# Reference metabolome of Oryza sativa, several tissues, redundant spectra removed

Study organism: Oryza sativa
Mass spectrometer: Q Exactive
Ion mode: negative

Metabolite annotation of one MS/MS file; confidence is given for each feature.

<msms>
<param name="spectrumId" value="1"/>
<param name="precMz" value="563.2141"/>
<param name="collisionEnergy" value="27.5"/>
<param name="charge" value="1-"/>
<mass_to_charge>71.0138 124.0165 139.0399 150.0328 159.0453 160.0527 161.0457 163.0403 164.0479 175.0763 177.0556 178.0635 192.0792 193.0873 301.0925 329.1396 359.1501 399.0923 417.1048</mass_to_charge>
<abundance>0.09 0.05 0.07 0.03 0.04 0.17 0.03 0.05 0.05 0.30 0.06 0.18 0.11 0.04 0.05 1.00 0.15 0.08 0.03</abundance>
<ion>"C3H3O2-" "" "C7H7O3-" "" "C10H7O2-" "C10H8O2-•" "" "C9H7O3-" "" "C11H11O2-" "C10H9O3-" "C10H10O3-•" "C11H12O3-•" "C11H13O3-" "C13H17O8-" "C19H21O5-" "C20H23O6-" "C17H19O11-" ""</ion>
</msms>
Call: C28H35O12-; most likely C28H36O12 as [M-H]-. No structure assigned. Likely class: Lignan glycosides. Confidence 0.95.
Ranked candidates for C28H36O12 [M-H]-: COc1cc(CC2COC(c3ccc(OC4OC(COC(C)=O)C(O)C(O)C4O)c(OC)c3)C2CO)ccc1O 0.19; none of these 0.81

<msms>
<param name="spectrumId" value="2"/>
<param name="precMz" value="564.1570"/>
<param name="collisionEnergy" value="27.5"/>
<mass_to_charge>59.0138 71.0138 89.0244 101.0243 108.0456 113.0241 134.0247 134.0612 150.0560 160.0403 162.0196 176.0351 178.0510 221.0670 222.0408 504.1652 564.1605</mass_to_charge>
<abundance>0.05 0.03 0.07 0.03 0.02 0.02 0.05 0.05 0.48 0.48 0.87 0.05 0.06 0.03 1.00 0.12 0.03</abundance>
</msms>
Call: Unassigned.

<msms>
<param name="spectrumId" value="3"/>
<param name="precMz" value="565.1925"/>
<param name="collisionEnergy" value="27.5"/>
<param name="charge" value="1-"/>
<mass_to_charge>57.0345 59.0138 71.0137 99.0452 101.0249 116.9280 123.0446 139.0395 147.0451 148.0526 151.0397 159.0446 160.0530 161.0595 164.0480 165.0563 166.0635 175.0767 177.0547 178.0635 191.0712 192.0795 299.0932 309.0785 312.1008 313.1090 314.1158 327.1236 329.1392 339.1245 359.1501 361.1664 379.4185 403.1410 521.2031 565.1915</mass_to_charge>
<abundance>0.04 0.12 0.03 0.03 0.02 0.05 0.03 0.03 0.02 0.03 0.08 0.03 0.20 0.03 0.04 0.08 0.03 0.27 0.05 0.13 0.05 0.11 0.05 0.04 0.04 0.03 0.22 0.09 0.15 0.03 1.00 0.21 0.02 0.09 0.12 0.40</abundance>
<ion>"C3H5O-" "C2H3O2-" "" "" "" "" "" "" "" "" "C8H7O3-" "" "C10H8O2-•" "" "" "C9H9O3-" "" "C11H11O2-" "" "C10H10O3-•" "C11H11O3-" "C11H12O3-•" "C17H15O5-" "" "" "" "C18H18O5-•" "C19H19O5-" "C19H21O5-" "" "C20H23O6-" "C20H25O6-" "" "C21H23O8-" "C26H33O11- (CO2 lost)" "C27H33O13- precursor"</ion>
</msms>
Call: C27H33O13-; most likely C27H34O13 as [M-H]-. No structure assigned. Confidence 0.94.

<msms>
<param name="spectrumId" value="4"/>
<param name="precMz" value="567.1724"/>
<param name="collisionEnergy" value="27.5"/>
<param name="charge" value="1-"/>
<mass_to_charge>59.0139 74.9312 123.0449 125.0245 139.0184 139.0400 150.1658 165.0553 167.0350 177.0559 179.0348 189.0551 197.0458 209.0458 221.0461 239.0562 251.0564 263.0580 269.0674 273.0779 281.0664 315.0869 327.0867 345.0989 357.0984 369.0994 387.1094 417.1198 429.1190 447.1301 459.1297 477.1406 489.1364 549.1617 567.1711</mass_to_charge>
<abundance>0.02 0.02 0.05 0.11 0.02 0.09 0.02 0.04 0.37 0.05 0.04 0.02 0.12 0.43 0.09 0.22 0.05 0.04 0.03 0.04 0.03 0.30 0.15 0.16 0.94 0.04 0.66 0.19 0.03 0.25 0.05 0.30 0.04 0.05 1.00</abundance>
<ion>"" "" "C7H7O2-" "C6H5O3-" "" "C7H7O3-" "" "C9H9O3-" "C8H7O4-" "C10H9O3-" "C9H7O4-" "" "C9H9O5-" "C10H9O5-" "C11H9O5-" "C11H11O6-" "C12H11O6-" "" "" "C15H13O5-" "" "C17H15O6-" "C18H15O6-" "C18H17O7-" "C19H17O7-" "C20H17O7-" "C20H19O8-" "C21H21O9-" "" "C22H23O10-" "C23H23O10-" "C23H25O11- (C3H6O3 lost)" "" "C26H29O13- (H2O lost)" "C26H31O14- precursor"</ion>
</msms>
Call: C26H31O14-; most likely C26H32O14 as [M-H]-. No structure assigned. Confidence 0.98.

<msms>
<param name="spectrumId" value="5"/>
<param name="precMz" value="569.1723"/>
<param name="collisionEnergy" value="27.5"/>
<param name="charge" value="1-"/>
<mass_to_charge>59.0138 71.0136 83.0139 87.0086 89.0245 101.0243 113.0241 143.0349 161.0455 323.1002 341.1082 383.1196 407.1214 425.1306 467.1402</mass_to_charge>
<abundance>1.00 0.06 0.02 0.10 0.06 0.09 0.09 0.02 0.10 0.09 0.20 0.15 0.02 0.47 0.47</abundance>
<ion>"C2H3O2-" "C3H3O2-" "" "C3H3O3-" "C3H5O3-" "C4H5O3-" "C5H5O3-" "" "C6H9O5-" "" "C12H21O11-" "C14H23O12-" "" "C16H25O13-" "C18H27O14-"</ion>
</msms>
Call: Tentative composition C22H33O17-. Confidence 0.66.

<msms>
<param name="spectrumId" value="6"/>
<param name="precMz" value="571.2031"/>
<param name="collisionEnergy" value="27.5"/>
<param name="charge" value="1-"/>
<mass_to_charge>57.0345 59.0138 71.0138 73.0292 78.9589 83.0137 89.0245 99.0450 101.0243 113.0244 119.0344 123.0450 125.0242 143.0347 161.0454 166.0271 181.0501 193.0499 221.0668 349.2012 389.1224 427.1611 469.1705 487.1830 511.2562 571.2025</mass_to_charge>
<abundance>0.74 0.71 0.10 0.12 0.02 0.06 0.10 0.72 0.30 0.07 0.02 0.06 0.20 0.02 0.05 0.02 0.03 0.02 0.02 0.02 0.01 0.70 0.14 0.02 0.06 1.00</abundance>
<ion>"C3H5O-" "C2H3O2-" "C3H3O2-" "C3H5O2-" "" "C4H3O2-" "C3H5O3-" "C5H7O2-" "C4H5O3-" "C5H5O3-" "" "C7H7O2-" "C6H5O3-" "" "C6H9O5-" "" "C9H9O4-" "" "" "" "" "C20H27O10-" "C22H29O11-" "" "" "C26H35O14- precursor"</ion>
</msms>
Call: Composition C26H35O14-; not identified further. Confidence 1.00.

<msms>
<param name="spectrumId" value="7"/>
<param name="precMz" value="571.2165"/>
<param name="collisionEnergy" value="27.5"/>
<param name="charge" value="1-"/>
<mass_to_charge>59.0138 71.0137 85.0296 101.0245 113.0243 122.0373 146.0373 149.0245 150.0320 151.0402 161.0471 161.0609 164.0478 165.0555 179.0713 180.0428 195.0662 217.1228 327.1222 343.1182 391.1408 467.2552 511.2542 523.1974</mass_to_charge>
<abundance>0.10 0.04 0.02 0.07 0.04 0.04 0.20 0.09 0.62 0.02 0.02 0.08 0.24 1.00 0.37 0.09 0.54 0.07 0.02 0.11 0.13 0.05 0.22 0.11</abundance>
<ion>"C2H3O2-" "" "" "C4H5O3-" "C5H5O3-" "" "C9H6O2-•" "C8H5O3-" "C8H6O3-•" "" "" "C10H9O2-" "C9H8O3-•" "C9H9O3-" "C10H11O3-" "" "C10H11O4-" "C14H17O2-" "" "C19H19O6-" "C20H23O8-" "" "" "C29H31O9- (CH4O2 lost)"</ion>
</msms>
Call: C30H35O11-; most likely C30H36O11 as [M-H]-. No structure assigned. Confidence 0.97.

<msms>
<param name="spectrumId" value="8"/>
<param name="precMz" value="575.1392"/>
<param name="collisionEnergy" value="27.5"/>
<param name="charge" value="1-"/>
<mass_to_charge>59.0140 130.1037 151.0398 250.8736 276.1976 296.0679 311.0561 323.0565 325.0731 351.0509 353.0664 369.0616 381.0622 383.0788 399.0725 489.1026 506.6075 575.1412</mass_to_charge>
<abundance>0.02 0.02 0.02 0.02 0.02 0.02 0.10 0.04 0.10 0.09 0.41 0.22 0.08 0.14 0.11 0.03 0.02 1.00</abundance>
<ion>"C2H3O2-" "" "C8H7O3-" "" "" "" "C17H11O6-" "C18H11O6-" "C18H13O6-" "C19H11O7-" "C19H13O7-" "C19H13O8-" "C20H13O8-" "C20H15O8-" "C20H15O9-" "C23H21O12- (C4H6O2 lost)" "" "C27H27O14- precursor"</ion>
</msms>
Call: C27H27O14-; most likely C27H28O14 as [M-H]-. No structure assigned. Likely class: Flavonoids. Confidence 0.99.

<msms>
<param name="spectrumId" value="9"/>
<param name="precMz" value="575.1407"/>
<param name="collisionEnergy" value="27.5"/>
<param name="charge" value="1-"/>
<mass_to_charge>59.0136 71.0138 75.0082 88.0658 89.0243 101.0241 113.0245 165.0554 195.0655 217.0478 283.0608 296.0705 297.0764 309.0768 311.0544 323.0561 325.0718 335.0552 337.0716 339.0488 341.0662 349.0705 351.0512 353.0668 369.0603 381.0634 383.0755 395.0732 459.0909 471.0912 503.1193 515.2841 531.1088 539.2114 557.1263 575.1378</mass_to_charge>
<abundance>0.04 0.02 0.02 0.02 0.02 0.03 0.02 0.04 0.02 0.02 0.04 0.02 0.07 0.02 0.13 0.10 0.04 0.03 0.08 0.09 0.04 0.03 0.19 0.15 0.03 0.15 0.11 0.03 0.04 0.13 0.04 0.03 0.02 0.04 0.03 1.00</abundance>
<ion>"C2H3O2-" "C3H3O2-" "C2H3O3-" "" "C3H5O3-" "C4H5O3-" "C5H5O3-" "C9H9O3-" "C10H11O4-" "" "C16H11O5-" "C17H12O5-•" "C17H13O5-" "C18H13O5-" "" "C18H11O6-" "C18H13O6-" "C19H11O6-" "C19H13O6-" "" "C18H13O7-" "C20H13O6-" "C19H11O7-" "C19H13O7-" "C19H13O8-" "C20H13O8-" "" "" "" "" "C24H23O12- (C3H4O2 lost)" "" "" "" "" "C27H27O14- precursor"</ion>
</msms>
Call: C27H27O14-; most likely C27H28O14 as [M-H]-. No structure assigned. Likely class: Flavonoids. Confidence 0.97.

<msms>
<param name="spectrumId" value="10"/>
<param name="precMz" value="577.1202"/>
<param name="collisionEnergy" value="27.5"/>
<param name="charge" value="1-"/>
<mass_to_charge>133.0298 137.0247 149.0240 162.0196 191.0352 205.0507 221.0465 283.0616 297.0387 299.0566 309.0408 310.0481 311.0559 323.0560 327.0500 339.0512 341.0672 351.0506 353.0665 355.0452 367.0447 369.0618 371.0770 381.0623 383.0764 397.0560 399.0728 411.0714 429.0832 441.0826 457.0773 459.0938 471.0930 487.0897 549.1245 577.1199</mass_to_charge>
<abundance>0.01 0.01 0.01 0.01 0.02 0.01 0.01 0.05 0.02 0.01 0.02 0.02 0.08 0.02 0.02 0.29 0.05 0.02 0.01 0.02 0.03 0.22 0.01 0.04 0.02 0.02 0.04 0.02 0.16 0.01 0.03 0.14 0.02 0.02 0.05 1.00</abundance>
<ion>"" "" "" "" "C10H7O4-" "" "" "C16H11O5-" "" "" "C17H9O6-" "" "C17H11O6-" "C18H11O6-" "C17H11O7-" "C18H11O7-" "C18H13O7-" "C19H11O7-" "" "C18H11O8-" "C19H11O8-" "C19H13O8-" "" "C20H13O8-" "C20H15O8-" "C20H13O9-" "C20H15O9-" "C21H15O9-" "C21H17O10-" "" "C22H17O11-" "C22H19O11-" "C23H19O11-" "C23H19O12- (C3H6O3 lost)" "C25H25O14- (CO lost)" "C26H25O15- precursor"</ion>
</msms>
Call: C26H25O15-; most likely C26H26O15 as [M-H]-. No structure assigned. Confidence 0.99.
Ranked candidates for C26H26O15 [M-H]-: O=C1C(c2c(O)c(C3OC(CO)C(O)C(O)C3O)c(O)c3c(=O)cc(-c4ccc(O)c(O)c4)oc23)OCC(O)C1O (in silico) 0.08; O=C1C(c2c(O)c(C3OCC(O)C(O)C3O)c(O)c3c(=O)cc(-c4ccc(O)c(O)c4)oc23)OC(CO)C(O)C1O (in silico) 0.03; none of these 0.89

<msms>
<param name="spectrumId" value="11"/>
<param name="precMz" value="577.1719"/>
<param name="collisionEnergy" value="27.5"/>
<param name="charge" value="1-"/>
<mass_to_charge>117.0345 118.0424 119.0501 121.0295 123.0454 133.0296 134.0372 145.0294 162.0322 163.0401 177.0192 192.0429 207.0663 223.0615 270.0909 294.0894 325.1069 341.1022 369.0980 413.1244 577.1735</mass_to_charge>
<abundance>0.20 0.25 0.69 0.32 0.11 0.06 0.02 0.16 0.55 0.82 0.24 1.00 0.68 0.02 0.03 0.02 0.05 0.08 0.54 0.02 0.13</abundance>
<ion>"C8H5O-" "C8H6O-•" "C8H7O-" "C7H5O2-" "C7H7O2-" "C8H5O2-" "" "C9H5O2-" "C9H6O3-•" "C9H7O3-" "C9H5O4-" "C10H8O4-•" "C11H11O4-" "" "" "" "" "C19H17O6-" "C20H17O7-" "" "C31H29O11- precursor"</ion>
</msms>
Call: Composition C31H29O11-; not identified further. Confidence 0.95.

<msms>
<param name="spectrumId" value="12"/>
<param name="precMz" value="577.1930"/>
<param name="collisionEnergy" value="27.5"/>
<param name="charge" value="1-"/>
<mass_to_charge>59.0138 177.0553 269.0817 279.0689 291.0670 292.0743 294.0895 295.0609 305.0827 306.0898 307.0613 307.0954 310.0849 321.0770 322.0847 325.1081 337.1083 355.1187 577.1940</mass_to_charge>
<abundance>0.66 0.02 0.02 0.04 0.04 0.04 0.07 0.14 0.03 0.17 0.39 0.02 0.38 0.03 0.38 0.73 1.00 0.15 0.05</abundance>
<ion>"C2H3O2-" "" "" "" "C18H11O4-" "" "" "C17H11O5-" "" "C19H14O4-•" "C18H11O5-" "" "C18H14O5-•" "" "C19H14O5-•" "C19H17O5-" "C20H17O5-" "C20H19O6-" "C28H33O13- precursor"</ion>
</msms>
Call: C28H33O13-; most likely C26H30O11 as [M+CH3COO]-. No structure assigned. Confidence 0.87.
Ranked candidates for C26H30O11 [M+CH3COO]-: COc1cc(C2Oc3c(OC)cc(C=CC=O)cc3C2COC2OC(CO)C(O)C(O)C2O)ccc1O 0.11; none of these 0.89

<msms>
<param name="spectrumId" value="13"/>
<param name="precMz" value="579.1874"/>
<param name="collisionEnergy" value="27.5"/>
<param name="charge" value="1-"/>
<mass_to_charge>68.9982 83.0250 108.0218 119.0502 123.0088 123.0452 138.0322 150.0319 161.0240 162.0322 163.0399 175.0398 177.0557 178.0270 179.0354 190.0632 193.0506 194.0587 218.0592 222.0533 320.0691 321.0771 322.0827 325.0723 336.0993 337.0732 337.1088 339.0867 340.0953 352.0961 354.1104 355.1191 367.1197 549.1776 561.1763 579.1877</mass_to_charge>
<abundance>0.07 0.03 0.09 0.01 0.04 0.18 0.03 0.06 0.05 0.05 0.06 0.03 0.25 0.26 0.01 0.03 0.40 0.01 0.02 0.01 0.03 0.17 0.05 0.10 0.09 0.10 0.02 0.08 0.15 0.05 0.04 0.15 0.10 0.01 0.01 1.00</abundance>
<ion>"C3HO2-" "" "C6H4O2-•" "" "" "C7H7O2-" "" "C8H6O3-•" "C9H5O3-" "C9H6O3-•" "C9H7O3-" "C10H7O3-" "C10H9O3-" "C9H6O4-•" "" "" "C10H9O4-" "" "" "" "" "C19H13O5-" "" "C18H13O6-" "C20H16O5-•" "C19H13O6-" "C20H17O5-" "C19H15O6-" "C19H16O6-•" "C20H16O6-•" "" "C20H19O6-" "C21H19O6-" "" "" "C31H31O11- precursor"</ion>
</msms>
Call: C31H31O11-; most likely C31H32O11 as [M-H]-. No structure assigned. Confidence 0.99.
Ranked candidates for C31H32O11 [M-H]-: COc1cc(C(=O)C(CO)Oc2c(OC)cc(C3Oc4c(OC)cc(C=CC=O)cc4C3CO)cc2OC)ccc1O (in silico) 0.21; none of these 0.79

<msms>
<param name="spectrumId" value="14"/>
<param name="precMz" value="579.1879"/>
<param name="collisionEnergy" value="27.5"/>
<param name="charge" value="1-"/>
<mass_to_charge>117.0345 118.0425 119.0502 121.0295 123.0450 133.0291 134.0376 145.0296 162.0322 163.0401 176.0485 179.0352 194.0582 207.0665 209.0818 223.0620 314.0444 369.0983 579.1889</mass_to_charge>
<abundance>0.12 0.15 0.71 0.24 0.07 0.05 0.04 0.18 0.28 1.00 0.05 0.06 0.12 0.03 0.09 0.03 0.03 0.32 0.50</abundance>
<ion>"C8H5O-" "C8H6O-•" "C8H7O-" "C7H5O2-" "C7H7O2-" "C8H5O2-" "" "C9H5O2-" "C9H6O3-•" "C9H7O3-" "" "C9H7O4-" "C10H10O4-•" "" "C11H13O4-" "" "" "C20H17O7-" "C31H31O11- precursor"</ion>
</msms>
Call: C31H31O11-; most likely C31H32O11 as [M-H]-. No structure assigned. Confidence 0.96.

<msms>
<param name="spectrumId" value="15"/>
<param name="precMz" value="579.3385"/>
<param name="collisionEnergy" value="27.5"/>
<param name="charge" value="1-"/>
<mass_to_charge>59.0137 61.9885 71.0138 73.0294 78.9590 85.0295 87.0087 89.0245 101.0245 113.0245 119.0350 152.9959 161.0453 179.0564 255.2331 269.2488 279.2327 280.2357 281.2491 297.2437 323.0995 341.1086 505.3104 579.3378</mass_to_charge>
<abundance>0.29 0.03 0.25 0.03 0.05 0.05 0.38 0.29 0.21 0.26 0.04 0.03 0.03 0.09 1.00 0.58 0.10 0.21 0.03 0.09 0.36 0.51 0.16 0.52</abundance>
<ion>"C2H3O2-" "" "C3H3O2-" "" "" "C4H5O2-" "C3H3O3-" "C3H5O3-" "C4H5O3-" "C5H5O3-" "C4H7O4-" "" "" "C6H11O6-" "C16H31O2-" "C17H33O2-" "C18H31O2-" "" "" "C18H33O3-" "C12H19O10-" "C12H21O11-" "" "C28H51O12- precursor"</ion>
</msms>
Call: C28H51O12-; most likely C28H52O12 as [M-H]-. No structure assigned. Confidence 0.97.

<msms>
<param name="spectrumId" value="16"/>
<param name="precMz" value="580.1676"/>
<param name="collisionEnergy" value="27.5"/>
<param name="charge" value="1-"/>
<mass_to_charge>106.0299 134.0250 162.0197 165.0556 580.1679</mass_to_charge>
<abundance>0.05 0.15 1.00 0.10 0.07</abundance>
<ion>"C6H4NO-" "C7H4NO2-" "" "C9H9O3-" "C26H30NO14- precursor"</ion>
</msms>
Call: Level 4: C26H31NO14 | [M-H]-.

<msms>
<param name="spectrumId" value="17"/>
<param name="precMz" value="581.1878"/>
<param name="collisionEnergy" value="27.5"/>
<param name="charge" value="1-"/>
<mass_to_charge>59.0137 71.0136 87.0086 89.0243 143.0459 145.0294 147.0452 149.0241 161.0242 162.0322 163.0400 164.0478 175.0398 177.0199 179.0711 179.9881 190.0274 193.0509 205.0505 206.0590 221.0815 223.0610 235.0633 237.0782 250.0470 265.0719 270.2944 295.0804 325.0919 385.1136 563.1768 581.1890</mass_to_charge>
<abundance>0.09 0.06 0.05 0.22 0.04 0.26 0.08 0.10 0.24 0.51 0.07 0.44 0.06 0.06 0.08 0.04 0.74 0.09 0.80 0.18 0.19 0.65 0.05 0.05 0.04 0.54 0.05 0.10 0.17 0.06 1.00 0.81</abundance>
<ion>"C2H3O2-" "C3H3O2-" "C3H3O3-" "C3H5O3-" "" "C9H5O2-" "C9H7O2-" "C8H5O3-" "C9H5O3-" "C9H6O3-•" "C9H7O3-" "C9H8O3-•" "C10H7O3-" "C9H5O4-" "C10H11O3-" "" "C10H6O4-•" "C10H9O4-" "C11H9O4-" "C11H10O4-•" "C12H13O4-" "C11H11O5-" "" "" "" "C13H13O6-" "" "" "C15H17O8-" "C17H21O10-" "C27H31O13- (H2O lost)" "C27H33O14- precursor"</ion>
</msms>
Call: C27H33O14-; most likely C27H34O14 as [M-H]-. No structure assigned. Confidence 0.99.

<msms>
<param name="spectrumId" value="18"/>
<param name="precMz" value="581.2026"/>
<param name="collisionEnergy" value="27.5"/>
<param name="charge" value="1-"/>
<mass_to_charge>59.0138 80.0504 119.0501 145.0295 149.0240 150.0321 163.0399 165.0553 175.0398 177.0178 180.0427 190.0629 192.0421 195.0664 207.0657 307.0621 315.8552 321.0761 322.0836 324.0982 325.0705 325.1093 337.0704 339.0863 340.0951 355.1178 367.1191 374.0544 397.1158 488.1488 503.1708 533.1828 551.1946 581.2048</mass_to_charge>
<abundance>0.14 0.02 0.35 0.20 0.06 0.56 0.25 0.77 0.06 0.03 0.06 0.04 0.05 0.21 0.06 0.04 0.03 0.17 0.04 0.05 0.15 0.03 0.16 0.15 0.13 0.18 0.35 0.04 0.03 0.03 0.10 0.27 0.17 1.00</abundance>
<ion>"C2H3O2-" "" "C8H7O-" "C9H5O2-" "C8H5O3-" "C8H6O3-•" "C9H7O3-" "C9H9O3-" "C10H7O3-" "" "" "" "" "C10H11O4-" "C11H11O4-" "C18H11O5-" "" "C19H13O5-" "" "" "" "" "" "C19H15O6-" "C19H16O6-•" "C20H19O6-" "C21H19O6-" "" "" "" "C29H27O8- (C2H6O3 lost)" "C30H29O9- (CH4O2 lost)" "C30H31O10- (CH2O lost)" "C31H33O11- precursor"</ion>
</msms>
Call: C31H33O11-; most likely C31H34O11 as [M-H]-. No structure assigned. Likely class: 2-arylbenzofuran flavonoids. Confidence 0.94.
Ranked candidates for C31H34O11 [M-H]-: buddlenol A, COc1cc(C(O)C(CO)Oc2c(OC)cc(C3Oc4c(OC)cc(C=CC=O)cc4C3CO)cc2OC)ccc1O 0.44; none of these 0.56
